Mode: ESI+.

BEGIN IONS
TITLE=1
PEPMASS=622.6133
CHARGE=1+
88.0761 2 C4H10NO+
264.2685 1 C18H34N+
282.2777 1
300.2876 1
311.2937 21 C20H39O2+
338.3410 26 C22H44NO+
356.3514 1 C22H46NO2+
604.6033 1
622.6124 100 C40H80NO3+ precursor
END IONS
The ion is C40H80NO3+. Class: Fatty Acyls. Estimated probability 1.00. RT 11.8 min. CE 25.

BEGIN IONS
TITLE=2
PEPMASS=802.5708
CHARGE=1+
81.0703 2
86.0968 3
95.0859 3
120.9661 11
124.9996 2
145.9974 3
164.0080 18 C2H8NNaO4P+
184.0730 100
185.0765 14
186.0774 5
264.2682 7 C18H34N+
265.2508 2
282.2784 10 C18H36NO+
300.2891 10 C18H38NO2+
318.2995 5 C18H40NO3+
335.3303 4
340.3564 3
463.2209 7 C23H37NaO6P+
604.6029 6
622.6125 44 C40H80NO3+
639.5676 2
640.6230 15
661.5527 18 C43H74NaO3+
679.5634 3
759.5286 35 C43H77NaO7P+ (loss of C2H5N)
802.5620 25
END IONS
The ion is C45H82NNaO7P+. Class: Glycerophospholipids. Another ion of the same compound would help confirm this. Estimated probability 0.98. RT 11.8 min. CE 25.

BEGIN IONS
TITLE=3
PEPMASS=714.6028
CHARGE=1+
79.0546 8 C6H7+
81.0703 28 C6H9+
83.0860 13 C6H11+
93.0702 13 C7H9+
95.0858 28 C7H11+
97.1015 11 C7H13+
105.0701 7 C8H9+
107.0857 13 C8H11+
109.1014 17 C8H13+
119.0854 9 C9H11+
121.1012 21 C9H13+
123.1169 8 C9H15+
131.0853 12 C10H11+
133.1009 10 C10H13+
135.1167 15 C10H15+
145.1009 10 C11H13+
149.1323 9 C11H17+
159.1167 9 C12H15+
161.1326 8 C12H17+
337.2737 19 C21H37O3+
339.2888 100 C21H39O3+
341.2830 26
365.3046 17 C23H41O3+
389.3038 9
415.3198 51 C27H43O3+
417.3352 11
679.5665 22 C45H75O4+ (loss of H2O + NH3)
697.5773 8 C45H77O5+ (loss of NH3)
END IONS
DG 18:1_24:5, C45H76O5, [M+NH4]+; diacylglycerol by its class-specific fragments. Double-bond positions are not determined. RT 11.8 min. CE 25.

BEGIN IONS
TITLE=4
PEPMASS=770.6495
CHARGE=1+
184.0730 35
238.2525 4
250.2524 44 C17H32N+
252.2680 9 C17H34N+
264.2680 100 C18H34N+
268.2628 5 C17H34NO+
282.2785 11 C18H36NO+
326.3411 3
560.5764 4
572.5754 13 C39H74NO+
574.5928 4 C39H76NO+
590.5865 26 C39H76NO2+
629.5443 9
752.6389 17 C45H86NO7+ (loss of H2O)
END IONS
Fragments are those of a hexosylceramide. Mass fits HexCer 39:1;O2, C45H87NO8, as [M+H]+. Only the total of carbons and double bonds is known. RT 11.8 min. CE 25.

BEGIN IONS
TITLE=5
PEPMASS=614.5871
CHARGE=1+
238.2525 9 C16H32N+
248.2368 3
250.2523 100 C17H32N+
262.2523 9 C18H32N+
264.2679 9 C18H34N+
268.2628 15
596.5759 4 C41H74NO+ (loss of H2O)
614.5870 11 C41H76NO2+ precursor
END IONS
Best ion formula, uncertain: C41H76NO2+. Another ion of the same compound would help confirm this. Estimated probability 0.80. RT 11.8 min. CE 25.

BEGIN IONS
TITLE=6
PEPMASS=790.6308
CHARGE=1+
86.0968 4
124.9996 2
184.0729 100 C5H15NO4P+
790.6307 5 C44H89NO8P+ precursor
END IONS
The ion is C44H89NO8P+. Class: Glycerophospholipids. Estimated probability 1.00. RT 11.9 min. CE 25.

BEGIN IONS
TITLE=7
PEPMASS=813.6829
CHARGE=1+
86.0968 4 C5H12N+
124.9998 2
184.0729 100 C5H15NO4P+
END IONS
Ion C47H94N2O6P+, likely [M+H]+ of C47H93N2O6P; structure open. Estimated probability 0.99. RT 11.9 min. CE 25.

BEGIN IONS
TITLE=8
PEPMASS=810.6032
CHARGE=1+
86.0968 9 C5H12N+
124.9996 2
146.9815 5
184.0729 100 C5H15NO4P+
626.5843 5
627.5872 39 C39H80O3P+
750.5768 2
751.5794 33
END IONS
Ion C46H85NO8P+, likely [M+H]+ of C46H84NO8P; structure open. Class: Glycerophospholipids. Estimated probability 0.96. RT 11.9 min. CE 25.

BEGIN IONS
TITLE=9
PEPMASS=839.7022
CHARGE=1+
86.0968 5 C5H12N+
124.9997 2
184.0729 100 C5H15NO4P+
END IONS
sphingomyelin; SM 44:3;O2; C49H95N2O6P; [M+H]+. RT 12.0 min. CE 25.

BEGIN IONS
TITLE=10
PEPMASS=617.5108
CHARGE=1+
301.2053 1
301.2423 1
313.2742 1 C19H37O3+
335.2555 1 C19H36NaO3+
339.2894 2 C21H39O3+
361.2691 2
617.5103 100 C37H70NaO5+ precursor
END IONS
Best ion formula, uncertain: C37H70NaO5+. RT 12.0 min. CE 25.

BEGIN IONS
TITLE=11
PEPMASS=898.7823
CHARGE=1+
79.0548 5 C6H7+
81.0704 17 C6H9+
83.0859 7 C6H11+
93.0703 6 C7H9+
95.0858 22 C7H11+
97.1015 5 C7H13+
107.0857 5 C8H11+
109.1013 11 C8H13+
119.0853 3
121.1011 10 C9H13+
123.1168 7 C9H15+
133.1008 4
135.1167 8 C10H15+
137.1319 4
147.1168 4
149.1317 5
161.1319 3
163.1475 4
245.2253 3
263.2363 9 C18H31O+
265.2524 6 C18H33O+
337.2721 4
339.2903 6 C21H39O3+
577.5156 6
599.5030 57 C39H67O4+
600.5038 5
601.5190 100 C39H69O4+
625.5133 3
END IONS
Ion C57H104NO6+, likely [M+NH4]+ of C57H100O6; structure open. Estimated probability 0.98. RT 12.0 min. CE 25.

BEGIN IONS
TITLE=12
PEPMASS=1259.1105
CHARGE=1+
81.0704 11 C6H9+
83.0859 8 C6H11+
85.1017 6 C6H13+
86.0969 8 C5H12N+
95.0857 14 C7H11+
97.1009 6 C7H13+
109.1013 11 C8H13+
121.1011 8 C9H13+
135.1165 9 C10H15+
184.0735 9
247.2425 8 C18H31+
265.2522 21 C18H33O+
266.2553 9
339.2886 100 C21H39O3+
340.2914 40
578.5211 8
603.5337 46
604.5388 38
626.5944 7
639.4916 13
652.6008 5
677.5529 6
678.5568 8
704.5692 7
750.5779 7
776.5956 8
777.5853 5
809.6431 6
END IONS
Best ion formula, uncertain: C78H148NO10+. RT 12.1 min. CE 25.

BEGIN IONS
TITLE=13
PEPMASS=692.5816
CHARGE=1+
81.0702 11 C6H9+
83.0859 4 C6H11+
85.0652 12 C5H9O+
93.0699 2
95.0859 12 C7H11+
97.1013 4
107.0854 2
109.1012 6 C8H13+
121.1010 5 C9H13+
123.1167 7 C9H15+
133.1009 2
135.1164 5 C10H15+
137.1324 3
149.1321 3
159.1013 3
161.1323 2
219.2101 3
237.2204 7
245.2255 3
263.2363 8 C18H31O+
301.2266 3
311.2572 2
395.3147 81 C24H43O4+
421.3302 100 C26H45O4+
573.4865 73 C37H65O4+
END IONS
Ion C42H78NO6+, likely [M+NH4]+ of C42H74O6; structure open. Class: Glycerolipids. Estimated probability 0.97. RT 12.1 min. CE 25.

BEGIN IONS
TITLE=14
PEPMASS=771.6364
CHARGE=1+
95.0858 2
121.1012 2
184.0732 5 C5H15NO4P+
264.2681 44 C18H34N+
390.3721 11 C26H48NO+
612.6072 100 C42H78NO+
630.6187 95 C42H80NO2+
710.5856 5 C42H81NO5P+ (loss of C2H7NO)
753.6299 3
END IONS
The ion is C44H88N2O6P+. Class: Organic phosphoric acids and derivatives. Estimated probability 0.99. RT 12.1 min. CE 25.

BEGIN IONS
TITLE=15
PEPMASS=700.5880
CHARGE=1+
81.0703 7 C6H9+
83.0858 4
85.1016 6 C6H13+
91.0545 3
93.0702 4
95.0858 9 C7H11+
97.1013 4
107.0852 3
109.1011 6 C8H13+
119.0851 4 C9H11+
121.1009 4
123.1170 4
131.0860 4 C10H11+
133.1009 3
145.1011 4
159.1166 3
173.1319 3
211.1481 4
213.1630 3
227.1787 3
239.0952 4
293.2245 6
299.2923 3
301.2380 3
311.2357 7
355.3196 100
385.2724 14
665.5474 3
END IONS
diacylglycerol; DG 19:0_22:6; C44H74O5; [M+NH4]+. RT 12.1 min. CE 25.

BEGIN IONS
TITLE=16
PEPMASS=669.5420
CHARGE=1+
331.2606 1 C20H36NaO2+
339.2896 1 C21H39O3+
359.2551 1 C21H36NaO3+
361.2710 1 C21H38NaO3+
365.3048 1
367.3214 1 C23H43O3+
387.2855 1
669.5410 100 C41H74NaO5+ precursor
END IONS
Best ion formula, uncertain: C41H74NaO5+. RT 12.1 min. CE 25.

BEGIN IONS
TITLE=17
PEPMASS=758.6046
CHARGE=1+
85.1016 13 C6H13+
86.0967 4 C5H12N+
99.1170 3
124.9999 2
184.0729 100 C5H15NO4P+
306.2782 3
617.5858 54 C41H77O3+
END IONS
The ion is C43H85NO7P+. Class: Glycerophospholipids. Estimated probability 0.99. RT 12.2 min. CE 25.

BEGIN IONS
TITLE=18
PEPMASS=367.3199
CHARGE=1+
79.0546 2 C6H7+
81.0703 10 C6H9+
83.0859 13 C6H11+
85.0648 1 C5H9O+
85.1015 3 C6H13+
93.0702 3 C7H9+
95.0858 13 C7H11+
97.0648 2 C6H9O+
97.1014 11 C7H13+
107.0858 3 C8H11+
109.1013 9 C8H13+
111.0803 2 C7H11O+
111.1169 5 C8H15+
121.1011 7 C9H13+
123.1167 4 C9H15+
125.0960 1 C8H13O+
125.1325 1 C9H17+
135.1167 7 C10H15+
137.1321 2 C10H17+
139.1114 2 C9H15O+
149.1323 4 C11H17+
163.1473 2
177.1632 1
193.1949 1 C14H25+
275.2727 3 C20H35+ (loss of C3H8O3)
293.2831 5
301.2361 1
367.3198 100 C23H43O3+ precursor
END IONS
The ion is C23H43O3+. Class: Glycerolipids. Possibly formed in the source. Estimated probability 1.00. RT 12.2 min. CE 25.

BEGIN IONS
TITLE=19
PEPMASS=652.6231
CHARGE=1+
81.0704 7 C6H9+
85.1017 3
89.0598 5
93.0702 6 C7H9+
95.0859 9 C7H11+
97.1009 3
109.1012 7 C8H13+
110.9477 4
121.1010 3
131.0858 5 C10H11+
133.0857 7
159.1153 3
168.0586 3
184.0735 4
238.2495 4
250.2525 31 C17H32N+
252.2684 14 C17H34N+
264.2350 3
264.2680 100 C18H34N+
268.2632 16 C17H34NO+
282.2784 34 C18H36NO+
286.2734 8 C17H36NO2+
300.2878 5
339.2866 3
586.5867 7
616.6005 11
634.6131 67 C41H80NO3+ (loss of H2O)
652.6228 8 C41H82NO4+ precursor
END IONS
Ion C41H82NO4+, likely [M+H]+ of C41H81NO4; structure open. Class: Sphingolipids. Estimated probability 0.94. RT 12.2 min. CE 25.

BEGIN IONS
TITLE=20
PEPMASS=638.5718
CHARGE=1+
81.0703 8 C6H9+
83.0857 5 C6H11+
85.1016 3
95.0858 12 C7H11+
97.1014 6 C7H13+
107.0861 2
109.1012 7 C8H13+
111.1168 3
121.1012 3
123.1171 4
137.1328 2
245.2253 5
263.2363 7 C18H31O+
267.2676 3
301.2229 4
337.2727 90
339.2874 12
341.3041 100
603.5341 59 C39H71O4+ (loss of H2O + NH3)
END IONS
Head-group and chain ions give diacylglycerol: DG 18:0_18:2, C39H72O5, [M+NH4]+. RT 12.2 min. CE 25.

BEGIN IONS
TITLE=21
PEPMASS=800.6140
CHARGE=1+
81.0703 5 C6H9+
83.0859 5 C6H11+
95.0859 6 C7H11+
97.1014 4
109.1013 4
111.1170 2
121.1010 3
123.1168 2
135.1166 3
184.0730 47 C5H15NO4P+
264.2682 4
265.2522 4
308.2933 2
321.3143 4
602.5901 2
659.5963 100 C43H79O4+
END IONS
The ion is C45H87NO8P+. Class: Glycerophospholipids. Estimated probability 1.00. RT 12.2 min. CE 25.

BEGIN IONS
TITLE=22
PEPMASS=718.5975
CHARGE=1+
81.0703 10 C6H9+
83.0860 3
85.0652 11 C5H9O+
93.0703 2
95.0858 10 C7H11+
107.0858 2
109.1013 6 C8H13+
121.1011 3
123.1169 5 C9H15+
133.1009 2
135.1169 2
137.1325 2
147.1172 2
149.1323 2
159.1013 3
184.0729 3
245.2259 3
263.2362 10
337.2737 2
421.3302 100 C26H45O4+
577.5166 6
599.5024 39 C39H67O4+
END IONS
Ion C44H80NO6+, likely [M+NH4]+ of C44H76O6; structure open. Class: Glycerolipids. Estimated probability 0.98. RT 12.2 min. CE 25.

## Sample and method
Sample origin: Mus musculus
MS platform: Thermo Q Exactive Plus Orbitrap
Genotype: wild type
Material: liver
Method: positive mode, reversed phase C18
Treatment: 24 h fasting then N-acetylcysteine
Time: 3 h NAC
This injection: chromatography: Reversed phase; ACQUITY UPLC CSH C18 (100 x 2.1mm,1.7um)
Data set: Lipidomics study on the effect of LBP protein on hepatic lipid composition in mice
